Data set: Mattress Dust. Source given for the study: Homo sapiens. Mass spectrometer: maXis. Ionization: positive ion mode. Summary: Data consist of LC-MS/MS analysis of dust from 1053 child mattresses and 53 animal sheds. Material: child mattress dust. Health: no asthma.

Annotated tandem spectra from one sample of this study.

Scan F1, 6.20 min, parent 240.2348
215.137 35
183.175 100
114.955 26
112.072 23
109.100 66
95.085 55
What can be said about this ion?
The ion is C15H30NO+. Confidence 0.91.
Fragment ions: m/z 95.085 C7H11+ | m/z 109.100 C8H13+ | m/z 183.175 C12H23O+ loss of C3H7N

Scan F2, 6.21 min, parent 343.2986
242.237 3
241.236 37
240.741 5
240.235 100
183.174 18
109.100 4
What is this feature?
The ion is C19H39N2O3+. Confidence 1.00.
Fragment ions: m/z 109.100 C8H13+ | m/z 183.174 C12H23O+ | m/z 240.235 C15H30NO+

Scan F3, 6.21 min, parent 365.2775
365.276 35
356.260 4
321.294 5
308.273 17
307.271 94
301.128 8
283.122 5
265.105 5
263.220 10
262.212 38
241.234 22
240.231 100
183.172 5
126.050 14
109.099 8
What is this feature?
Lauramidopropyl betaine, CCCCCCCCCCCC(=O)NCCC[N+](C)(C)CC(=O)[O-] or a close isomer (C19H38N2O3, [M+Na]+). Confidence 0.97.
Fragment ions: m/z 240.231 C15H30NO+ | m/z 262.212 C15H29NNaO+ | m/z 365.276 precursor
Structure candidates for C19H38N2O3 [M+Na]+, most likely first: Lauramidopropyl betaine, CCCCCCCCCCCC(=O)NCCC[N+](C)(C)CC(=O)[O-], p=97% | not listed, p=3%
